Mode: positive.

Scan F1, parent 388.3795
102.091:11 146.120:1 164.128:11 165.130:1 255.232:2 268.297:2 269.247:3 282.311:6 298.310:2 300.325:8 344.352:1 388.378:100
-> Ion C23H50NO3+, likely [M]+ of C23H50NO3; structure open. Likely class: Organonitrogen compounds. Eluted at 7.7 min.
Chance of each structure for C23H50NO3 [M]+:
- CCCCCCCCCCCCCCCC[N+](C)(CCO)CCOCCO (in silico) (0.17)
- hexadecyl-bis(2-hydroxyethyl)-(3-hydroxypropyl)azanium, CCCCCCCCCCCCCCCC[N+](CCO)(CCO)CCCO (0.05)
- other (0.78)

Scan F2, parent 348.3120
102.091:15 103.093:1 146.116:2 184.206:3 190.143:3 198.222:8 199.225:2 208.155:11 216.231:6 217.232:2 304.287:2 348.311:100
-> Assigned ions: 208.155 C9H22NO4+, 102.091 C5H12NO+. The ion is C19H42NO4+. Eluted at 5.3 min.
Chance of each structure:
- CCCCCCCCCC[N+](C)(CCO)CCOCCOCCO as [M]+ (in silico) (0.11)
- 2-[2-[2-[2-[decyl(methyl)amino]ethoxy]ethoxy]ethoxy]ethanol, CCCCCCCCCCN(C)CCOCCOCCOCCO as [M+H]+ (0.04)
- other (0.85)

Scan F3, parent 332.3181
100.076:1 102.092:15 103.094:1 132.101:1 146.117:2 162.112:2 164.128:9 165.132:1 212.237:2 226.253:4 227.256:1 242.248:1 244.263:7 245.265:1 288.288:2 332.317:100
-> Ion C19H42NO3+, likely [M]+ of C19H42NO3; structure open. Likely class: Organonitrogen compounds. Eluted at 6.1 min.
Chance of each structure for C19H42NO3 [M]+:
- CCCCCCCCCCCC[N+](C)(CCO)CCOCCO (in silico) (0.19)
- dodecyl-bis(2-hydroxyethyl)-(3-hydroxypropyl)azanium, CCCCCCCCCCCC[N+](CCO)(CCO)CCCO (0.04)
- other (0.77)

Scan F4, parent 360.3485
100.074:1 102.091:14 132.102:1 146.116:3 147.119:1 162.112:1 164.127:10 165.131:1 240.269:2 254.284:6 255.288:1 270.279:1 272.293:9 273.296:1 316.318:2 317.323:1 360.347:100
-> Ion C21H46NO3+, likely [M]+ of C21H46NO3; structure open. Likely class: Organonitrogen compounds. Eluted at 6.9 min.
Chance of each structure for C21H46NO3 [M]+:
- CCCCCCCCCCCCCC[N+](C)(CCO)CCOCCO (in silico) (0.17)
- other (0.83)

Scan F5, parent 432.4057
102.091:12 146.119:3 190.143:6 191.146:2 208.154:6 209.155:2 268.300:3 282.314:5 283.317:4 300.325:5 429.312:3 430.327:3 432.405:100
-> Main product ions: 190.143 C9H20NO3+, 102.091 C5H12NO+. The ion is C25H54NO4+. Eluted at 7.7 min.
Chance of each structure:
- hexadecyl-bis[2-(2-hydroxyethoxy)ethyl]-methylazanium, CCCCCCCCCCCCCCCC[N+](C)(CCOCCO)CCOCCO as [M]+ (0.09)
- CCCCCCCCCCCCCCCCN(C)CCOCCOCCOCCO as [M+H]+ (in silico) (0.03)
- other (0.88)

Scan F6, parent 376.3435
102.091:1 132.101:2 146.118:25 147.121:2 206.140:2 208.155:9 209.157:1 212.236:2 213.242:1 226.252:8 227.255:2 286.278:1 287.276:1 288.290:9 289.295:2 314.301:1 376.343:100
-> Fragments: 288.290 C17H38NO2+, 226.252 C15H32N+, 208.155 C9H22NO4+, 146.118 C7H16NO2+. Ion C21H46NO4+, likely [M]+ of C21H46NO4; structure open. Likely class: Organonitrogen compounds. Eluted at 6.0 min.
Chance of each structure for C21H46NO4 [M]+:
- CCCCCCCCCCCC[N+](C)(CCOCCO)CCOCCO (in silico) (0.20)
- other (0.80)

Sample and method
Source given for the study: Homo sapiens
Mass spectrometer: maXis
This injection: health: no asthma; material: child mattress dust
Project: Mattress Dust
MassIVE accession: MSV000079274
